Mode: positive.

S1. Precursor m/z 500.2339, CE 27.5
strong (>30%): 85.0654 [C5H9O+] 127.0754 [C7H11O2+] 289.1278 [C13H21O7+] 109.0288 [C6H5O2+] 85.0290 [C4H5O2+] 81.0341 [C5H5O+] 81.0706 [C6H9+]
medium (5-30%): 109.0651 [C7H9O+] 195.0859 [C7H15O6+] 127.0389 [C6H7O3+] 271.1172 [C13H19O6+] 97.0288 [C5H5O2+] 465.1961 [C20H33O12+ (H2O + NH3 lost)] 141.0550 [C7H9O3+]
ID: Likely formula C20H34O13 ([M+NH4]+, ion C20H38NO13+). (p = 0.99).

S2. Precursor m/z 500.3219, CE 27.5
strong (>30%): 285.2211 303.2314 187.1481 [C14H19+] 95.0860 [C7H11+] 133.1011 [C10H13+] 173.1327 [C13H17+] 93.0704 [C7H9+] 119.0856 [C9H11+]
medium (5-30%): 107.0857 [C8H11+] 185.1326 [C14H17+] 147.1165 [C11H15+] 159.1171 [C12H15+] 109.1016 [C8H13+] 145.1016 [C11H13+] 135.1167 [C10H15+] 121.1012 [C9H13+] 81.0705 [C6H9+] 85.0654
ID: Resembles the [M+NH4]+ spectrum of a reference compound (C=C1C(OC2OC(CO)C(O)C(O)C2O)CC2C(C)(C)C(O)CCC2(C)C1CCC(C)=CCO, m/z 502.3374); the precursor differs by -H2. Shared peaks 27, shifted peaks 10. So [M+NH4]+ of C26H42O8. The link is tentative.

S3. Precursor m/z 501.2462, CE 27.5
strong (>30%): 501.2453 [C26H38NaO8+ (precursor)] 441.2246 [C24H34NaO6+ (C2H4O2 lost)]
medium (5-30%): 381.2032 [C22H30NaO4+] 119.0859 [C9H11+] 183.1166 [C14H15+] 145.1012 [C11H13+] 131.0859 [C10H11+] 157.1011 [C12H13+] 169.1011 [C13H13+] 143.0853 [C11H11+] 105.0701 [C8H9+] 171.1168 [C13H15+] 107.0858 [C8H11+]
weak (<5%): 281.1895 [C20H25O+] 185.1326 [C14H17+] 83.0862 [C6H11+] 133.1010 [C10H13+] 221.1320 [C17H17+]
ID: Likely formula C26H38O8 ([M+Na]+, ion C26H38NaO8+). (p = 0.97).

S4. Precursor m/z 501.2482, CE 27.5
strong (>30%): 279.1745 [C20H23O+] 261.1639 [C20H21+] 119.0858 [C9H11+] 231.1159 246.1400 [C19H18+•]
medium (5-30%): 195.1171 [C15H15+] 181.1012 [C14H13+] 143.0855 [C11H11+] 297.1865 169.1009 [C13H13+] 221.1319 [C17H17+] 193.1013 [C15H13+] 237.1640 [C18H21+] 155.0853 [C12H11+] 209.1324 [C16H17+] 161.0959 [C11H13O+] 339.1960 [C22H27O3+] 173.0963 [C12H13O+]
ID: The ion is C28H37O8+. (p = 1.00).

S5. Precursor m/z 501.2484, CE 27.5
strong (>30%): 279.1742 [C20H23O+] 261.1642 [C20H21+] 119.0858 [C9H11+] 231.1171 [C18H15+]
medium (5-30%): 195.1169 [C15H15+] 246.1398 [C19H18+•] 297.1843 [C20H25O2+] 143.0857 [C11H11+] 237.1272 [C17H17O+] 219.1166 [C17H15+] 209.1322 [C16H17+] 339.1964 [C22H27O3+] 181.1009 [C14H13+] 187.1114 [C13H15O+] 207.1166 [C16H15+] 169.1011 [C13H13+] 105.0703 [C8H9+] 155.0856 [C12H11+]
ID: The ion is C28H37O8+. (p = 1.00).

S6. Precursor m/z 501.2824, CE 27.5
strong (>30%): 501.2830 [C27H42NaO7+ (precursor)] 441.2630 [C27H37O5+ (H5NaO2 lost)]
medium (5-30%): 141.0523 [C5H10NaO3+] 323.1980 [C20H28NaO2+]
weak (<5%): 133.1015 [C10H13+] 145.1011 [C11H13+] 95.0861 [C7H11+] 107.0860 [C8H11+] 119.0860 [C9H11+] 93.0705 [C7H9+] 105.0704 [C8H9+] 131.0860 [C10H11+] 81.0704 [C6H9+] 143.0856 [C11H11+] 67.0550 [C5H7+] 123.1172 [C9H15+] 157.1012 [C12H13+] 171.1165 [C13H15+]
ID: Likely formula C27H42O7 ([M+Na]+, ion C27H42NaO7+). (p = 0.99).
Possible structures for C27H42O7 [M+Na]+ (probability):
C=C1C(O)CCC2(C)CC(O)C3=C(C)CC(OC(=O)C(C)C(C)O)C(C(OC(C)=O)C12)C3(C)C (in silico): 0.11
C=C1C(O)CCC2(C)CC(OC(C)=O)C3=C(C)CC(OC(=O)C(C)C(C)O)C(C(O)C12)C3(C)C (in silico): 0.03
C=C1C(OC(C)=O)CCC2(C)CC(O)C3=C(C)CC(OC(=O)C(C)C(C)O)C(C(O)C12)C3(C)C (in silico): 0.03
other: 0.83

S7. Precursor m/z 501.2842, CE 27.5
strong (>30%): 501.2865 [C29H41O7+ (precursor)] 283.1694 [C19H23O2+]
medium (5-30%): 483.2740 [C29H39O6+ (H2O lost)] 225.1274 [C16H17O+] 460.3136 301.1798 [C19H25O3+] 465.2652 [C29H37O5+ (2 H2O lost)] 173.0960 [C12H13O+] 93.0704 [C7H9+] 265.1592 [C19H21O+] 349.1104 137.0596 [C8H9O2+] 181.0860 [C10H13O3+] 109.0653 [C7H9O+] 447.2518 135.0805 [C9H11O+] 145.1015 [C11H13+] 119.0492 [C8H7O+]
ID: The ion is C29H41O7+. (p = 0.98).

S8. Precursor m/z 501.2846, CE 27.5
strong (>30%): 83.0497 [C5H7O+] 263.1792 [C20H23+] 93.0704 [C7H9+] 241.1575 281.1898 [C20H25O+] 55.0550 [C4H7+] 119.0855 [C9H11+] 323.2007 [C22H27O2+] 157.1010 [C12H13+] 207.1163 [C16H15+] 221.1320 [C17H17+] 206.1091 [C16H14+•] 133.1011 [C10H13+] 91.0547 [C7H7+]
medium (5-30%): 220.1251 [C17H16+•] 193.1010 [C15H13+] 223.1488 [C17H19+] 143.0855 [C11H11+]
ID: The ion is C29H41O7+. Class: Prenol lipids. (p = 0.94).

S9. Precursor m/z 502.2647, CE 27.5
strong (>30%): 289.1432 [C17H21O4+]
medium (5-30%): 199.1121 329.1743 [C20H25O4+] 173.0961 [C12H13O+] 311.1638 [C20H23O3+] 449.2175 [C23H28F3N4O2+ (2 H2O + NH3 lost)] 389.1951 [C21H24F3N4+] 347.1849 159.0807 [C11H11O+] 185.0966 227.1072 225.1276 [C16H17O+]
weak (<5%): 189.0906 [C12H13O2+] 145.1001 181.1017 161.0962 [C11H13O+]
ID: Formula C23H34F3N5O4 ([M+H]+), rings plus double bonds: 8. No structure assigned.

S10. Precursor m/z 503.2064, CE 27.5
strong (>30%): 503.2062 [C30H31O7+ (precursor)] 295.1327 [C19H19O3+]
medium (5-30%): 267.1374 [C18H19O2+] 162.0673 [C10H10O2+•] 137.0595 [C8H9O2+] 323.1280 [C20H19O4+] 485.1964 [C30H29O6+ (H2O lost)] 161.0962 [C11H13O+] 147.0440 [C9H7O2+] 135.0805 [C9H11O+] 225.0907 [C15H13O2+] 253.0858 [C16H13O3+]
weak (<5%): 119.0491 [C8H7O+] 281.0806 [C17H13O4+] 107.0859 [C8H11+] 91.0545 [C7H7+] 81.0340 [C5H5O+] 263.1796 [C20H23+]
ID: The ion is C30H31O7+. (p = 0.99).

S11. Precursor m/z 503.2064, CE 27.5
strong (>30%): 503.2059 [C30H31O7+ (precursor)] 295.1325 [C19H19O3+]
medium (5-30%): 267.1376 [C18H19O2+] 162.0675 [C10H10O2+•] 137.0597 [C8H9O2+] 323.1272 [C20H19O4+] 147.0440 [C9H7O2+] 485.1949 [C30H29O6+ (H2O lost)] 161.0600 [C10H9O2+] 225.0905 [C15H13O2+]
weak (<5%): 253.0855 [C16H13O3+] 281.0808 [C17H13O4+] 119.0492 [C8H7O+] 131.0490 [C9H7O+] 151.0752 [C9H11O2+] 239.1425 [C17H19O+] 91.0545 [C7H7+] 130.0413
ID: The ion is C30H31O7+. (p = 0.99).

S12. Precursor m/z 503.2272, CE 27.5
strong (>30%): 341.1747 [C21H25O4+]
medium (5-30%): 503.2198 283.1323 [C18H19O3+] 209.0598 [C14H9O2+] 299.1277 [C18H19O4+]
weak (<5%): 241.0855 [C15H13O3+]
ID: The ion is C27H35O9+. (p = 0.96).
Possible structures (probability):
COc1c(C(C)C)cc2c(c1OC1OC(CO)C(O)C(O)C1O)C=C1C=CC(=O)C(C)(C)C1CC2=O as [M+H]+ (in silico): 0.08
Myricanol-15-glucoside, COc1c2cc(c(OC3OC(CO)C(O)C(O)C3O)c1OC)CCCCC(O)CCc1ccc(O)c-2c1 as [M+H-H2O]+: 0.05
other: 0.87

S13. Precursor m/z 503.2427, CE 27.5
strong (>30%): 131.0492 [C9H7O+]
medium (5-30%): 103.0546 [C8H7+] 105.0701 [C8H9+] 119.0857 [C9H11+] 79.0550 [C6H7+] 295.1688 [C20H23O2+] 133.1010 [C10H13+] 81.0707 [C6H9+] 67.0550 [C5H7+] 107.0858 [C8H11+] 503.2403 [C31H35O6+ (precursor)] 91.0547 [C7H7+] 93.0704 [C7H9+]
weak (<5%): 443.2227 [C29H31O4+ (C2H4O2 lost)] 362.2770 95.0859 [C7H11+] 95.0496 [C6H7O+] 161.0962 [C11H13O+]
ID: The ion is C31H35O6+. Class: Prenol lipids. (p = 0.98).

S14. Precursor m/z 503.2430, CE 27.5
strong (>30%): 131.0493 [C9H7O+] 295.1692 [C20H23O2+] 199.1115 [C14H15O+]
medium (5-30%): 103.0547 [C8H7+] 143.0854 [C11H11+] 181.1011 [C14H13+] 313.1792 [C20H25O3+] 129.0699 [C10H9+] 277.1580 [C20H21O+] 121.0649 [C8H9O+] 131.0858 [C10H11+] 91.0546 [C7H7+] 81.0705 [C6H9+] 93.0701 [C7H9+] 355.1898 [C22H27O4+] 503.2403 [C31H35O6+ (precursor)] 156.0929 149.0962 [C10H13O+]
ID: The ion is C31H35O6+. (p = 0.98).

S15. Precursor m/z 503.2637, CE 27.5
strong (>30%): 119.0860 [C9H11+] 281.1906 [C20H25O+] 263.1789 [C20H23+] 183.1165 [C14H15+] 93.0701 [C7H9+] 105.0702 [C8H9+] 145.1009 [C11H13+] 169.1009 [C13H13+] 143.0858 [C11H11+]
medium (5-30%): 171.1169 [C13H15+] 133.1016 [C10H13+] 157.1010 [C12H13+] 221.1324 [C17H17+] 341.2115 [C22H29O3+] 207.1173 [C16H15+] 131.0490 [C9H7O+] 109.1017 [C8H13+] 197.1325 [C15H17+]
ID: The ion is C28H39O8+. (p = 0.98).

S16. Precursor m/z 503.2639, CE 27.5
strong (>30%): 263.1793 [C20H23+] 223.1479 [C17H19+] 181.1013 [C14H13+] 281.1897 [C20H25O+] 195.1167 [C15H15+] 93.0705 [C7H9+] 283.1698 [C19H23O2+]
medium (5-30%): 193.1010 [C15H13+] 241.1581 [C17H21O+] 207.1169 [C16H15+] 169.1012 [C13H13+] 208.1250 [C16H16+•] 221.1324 [C17H17+] 143.0860 [C11H11+] 323.2004 [C22H27O2+] 167.0854 [C13H11+] 131.0858 [C10H11+] 206.1090 [C16H14+•]
ID: The ion is C28H39O8+. (p = 0.98).

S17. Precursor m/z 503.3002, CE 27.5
strong (>30%): 161.0960 [C11H13O+] 135.0804 [C9H11O+] 283.2053 [C20H27O+] 93.0705 [C7H9+] 133.1013 [C10H13+] 81.0341 [C5H5O+] 107.0858 [C8H11+]
medium (5-30%): 119.0855 [C9H11+] 95.0859 [C7H11+] 95.0496 [C6H7O+] 105.0701 [C8H9+] 121.1014 [C9H13+] 81.0706 [C6H9+] 145.1017 [C11H13+] 69.0342 [C4H5O+] 265.1954 [C20H25+] 163.1120 [C11H15O+] 109.1018 [C8H13+]
ID: Likely formula C29H42O7 ([M+H]+, ion C29H43O7+). Class: Prenol lipids. (p = 0.85).

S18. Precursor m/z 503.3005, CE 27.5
strong (>30%): 135.0805 [C9H11O+] 161.0960 [C11H13O+] 283.2054 [C20H27O+] 93.0704 [C7H9+] 107.0859 [C8H11+] 81.0342 [C5H5O+] 133.1012 [C10H13+] 119.0859 [C9H11+]
medium (5-30%): 105.0704 [C8H9+] 121.1012 [C9H13+] 81.0706 [C6H9+] 95.0860 [C7H11+] 95.0496 [C6H7O+] 145.1012 [C11H13+] 145.0645 [C10H9O+] 163.1118 [C11H15O+] 109.1013 [C8H13+] 91.0549 [C7H7+]
ID: Likely formula C29H42O7 ([M+H]+, ion C29H43O7+). (p = 0.85).

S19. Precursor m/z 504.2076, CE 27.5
strong (>30%): 120.0809 504.2085 [C22H34NO12+ (precursor)]
medium (5-30%): 131.0492 [C9H7O+] 109.0287 [C6H5O2+] 205.0705 [C8H13O6+] 342.1530 97.0289 [C5H5O2+] 85.0290 [C4H5O2+] 127.0390 [C6H7O3+]
weak (<5%): 107.0495 [C7H7O+] 99.0444 [C5H7O2+]
ID: Level 4: C22H34NO12+.

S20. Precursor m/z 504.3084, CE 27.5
strong (>30%): 363.2890 [C23H39O3+] 67.0551 [C5H7+] 81.0706 [C6H9+]
medium (5-30%): 95.0861 [C7H11+] 93.0702 [C7H9+] 121.1014 [C9H13+] 107.0858 [C8H11+] 79.0550 [C6H7+] 69.0707 [C5H9+] 129.0544 [C6H9O3+] 109.1015 [C8H13+] 91.0546 [C7H7+] 135.1169 [C10H15+] 55.0553 83.0862 [C6H11+] 105.0702 [C8H9+] 133.1012 [C10H13+] 57.0343 [C3H5O+]
ID: Fragments are those of a lysophosphatidylethanolamine. Mass fits LPE 20:3, C25H46NO7P, as [M+H]+. The chain is known only by its carbons and double bonds.

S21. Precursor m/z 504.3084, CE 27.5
strong (>30%): 363.2892 [C23H39O3+] 504.3072 [C25H47NO7P+ (precursor)] 62.0609 [C2H8NO+] 486.2985 [C25H45NO6P+ (H2O lost)]
medium (5-30%): 93.0705 [C7H9+] 81.0705 [C6H9+] 95.0860 [C7H11+] 67.0552 [C5H7+] 107.0858 [C8H11+] 79.0548 [C6H7+] 121.1014 [C9H13+] 332.2949 [C22H38NO+] 69.0705 [C5H9+] 129.0546 [C6H9O3+] 98.9847 [H4O4P+] 119.0860 [C9H11+] 105.0703 [C8H9+] 135.1166 [C10H15+]
ID: [M+H]+ of LPE 20:3, C25H46NO7P (rule-based lipid annotation). The chain is known only by its carbons and double bonds.

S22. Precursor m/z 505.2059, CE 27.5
strong (>30%): 137.0597 [C8H9O2+] 151.0753 [C9H11O2+] 179.0702 [C10H11O3+]
medium (5-30%): 133.0648 [C9H9O+] 147.0438 [C9H7O2+] 343.1524 81.0342 [C5H5O+] 163.0755 [C10H11O2+] 105.0700 [C8H9+] 69.0342 [C4H5O+]
weak (<5%): 165.0912 [C10H13O2+] 85.0289 [C4H5O2+] 119.0493 [C8H7O+] 175.0753 [C11H11O2+] 505.2078 [C26H33O10+ (precursor)] 131.0491 [C9H7O+]
ID: The ion is C26H33O10+. (p = 0.98).

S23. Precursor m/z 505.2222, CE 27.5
strong (>30%): 137.0597 [C8H9O2+]
medium (5-30%): 505.2220 [C30H33O7+ (precursor)] 163.0752 [C10H11O2+] 161.0596 [C10H9O2+] 151.0752 [C9H11O2+] 175.0753 [C11H11O2+] 487.2107 [C30H31O6+ (H2O lost)] 131.0491 [C9H7O+] 299.1280 [C18H19O4+] 297.1113
weak (<5%): 337.1450
ID: The ion is C30H33O7+. (p = 0.95).

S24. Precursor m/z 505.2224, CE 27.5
strong (>30%): 505.2224 [C30H33O7+ (precursor)]
medium (5-30%): 137.0599 [C8H9O2+] 162.0677 [C10H10O2+•] 487.2129 [C30H31O6+ (H2O lost)] 147.0442 [C9H7O2+] 255.1018 [C16H15O3+] 131.0493 [C9H7O+] 435.1817 [C26H27O6+ (C4H6O lost)] 239.1067 [C16H15O2+] 227.1070 [C15H15O2+] 161.0600 [C10H9O2+] 151.0755 [C9H11O2+] 163.0751 [C10H11O2+] 417.1701 [C26H25O5+ (C4H8O2 lost)]
weak (<5%): 211.1119 [C15H15O+] 237.0907 [C16H13O2+] 147.0807 [C10H11O+] 175.0757 [C11H11O2+]
ID: Precursor ion composition C30H33O7+; no structure assigned.

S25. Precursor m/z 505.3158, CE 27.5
strong (>30%): 505.3168 [C29H45O7+ (precursor)] 301.1793 [C19H25O3+] 409.2736 [C27H37O3+ (C2H8O4 lost)] 109.1015 [C8H13+] 427.2833 353.2108 81.0706 [C6H9+] 487.3044 [C29H43O6+ (H2O lost)] 107.0860 [C8H11+] 469.2963 [C29H41O5+ (2 H2O lost)] 283.1698 [C19H23O2+]
medium (5-30%): 197.1325 [C15H17+] 69.0708 [C5H9+] 67.0552 [C5H7+] 95.0859 [C7H11+] 145.1013 [C11H13+] 225.1270 [C16H17O+] 299.1657
ID: The ion is C29H45O7+. Class: Steroids and steroid derivatives. (p = 0.98).

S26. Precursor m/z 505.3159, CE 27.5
strong (>30%): 487.3051 [C29H43O6+ (H2O lost)] 93.0704 [C7H9+] 79.0549 [C6H7+] 281.1743 [C16H25O4+] 81.0706 [C6H9+] 91.0548 [C7H7+] 147.1168 [C11H15+] 105.0703 [C8H9+] 67.0551 [C5H7+]
medium (5-30%): 95.0860 [C7H11+] 171.1168 [C13H15+] 207.1380 [C13H19O2+] 119.0858 [C9H11+] 95.0497 [C6H7O+] 107.0859 [C8H11+] 129.0699 [C10H9+] 55.0552 [C4H7+] 145.1010 [C11H13+]
ID: The ion is C29H45O7+. (p = 0.97).

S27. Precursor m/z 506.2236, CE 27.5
strong (>30%): 85.0290 [C4H5O2+] 165.0910 [C10H13O2+] 137.0598 [C8H9O2+] 97.0289 [C5H5O2+] 145.0496 [C6H9O4+]
medium (5-30%): 127.0391 [C6H7O3+] 69.0343 [C4H5O+] 163.0598 [C6H11O5+] 124.0522 109.0285 [C6H5O2+] 133.0649 [C9H9O+] 61.0294 [C2H5O2+] 105.0700 [C8H9+] 81.0342 [C5H5O+] 91.0548 [C7H7+] 91.0395 [C3H7O3+] 99.0444 [C5H7O2+] 325.1122 [C12H21O10+]
ID: Likely formula C22H32O12 ([M+NH4]+, ion C22H36NO12+). (p = 0.99).
Possible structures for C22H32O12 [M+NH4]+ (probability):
Eugenol gentiobioside, C=CCc1ccc(OC2OC(COC3OC(CO)C(O)C(O)C3O)C(O)C(O)C2O)c(OC)c1: 0.48
other: 0.52

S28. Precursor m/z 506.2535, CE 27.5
strong (>30%): 506.2537 [C30H36NO6+ (precursor)] 237.1273 [C17H17O+] 210.1126 [C11H16NO3+] 91.0548 [C7H7+] 134.0966 [C9H12N+] 209.1325 [C16H17+]
medium (5-30%): 194.1088 [C15H14+•] 222.1038 [C16H14O+•] 179.0855 [C14H11+] 181.1012 [C14H13+] 119.0493 [C8H7O+] 167.0857 [C13H11+] 195.1167 [C15H15+] 219.1171 [C17H15+] 180.0933 [C14H12+•] 204.0936 [C16H12+•] 195.0808 [C14H11O+] 165.0696 [C13H9+]
ID: The ion is C30H36NO6+. (p = 0.94).

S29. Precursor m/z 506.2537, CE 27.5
strong (>30%): 506.2533 [C30H36NO6+ (precursor)] 91.0547 [C7H7+] 210.1125 [C11H16NO3+] 134.0965 [C9H12N+]
medium (5-30%): 155.0854 [C12H11+] 219.1167 [C17H15+] 194.1089 [C15H14+•] 179.0853 [C14H11+] 204.0934 [C16H12+•] 209.1324 [C16H17+] 237.1270 [C17H17O+] 193.1012 [C15H13+] 222.1035 [C16H14O+•] 192.0933 [C15H12+•] 167.0855 [C13H11+] 181.1010 [C14H13+] 169.1011 [C13H13+] 119.0495 [C8H7O+]
ID: The ion is C30H36NO6+. (p = 0.94).

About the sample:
Species named by the depositors: Taxus wallichiana var. chinensis
Mass spectrometer: Q Exactive
Project: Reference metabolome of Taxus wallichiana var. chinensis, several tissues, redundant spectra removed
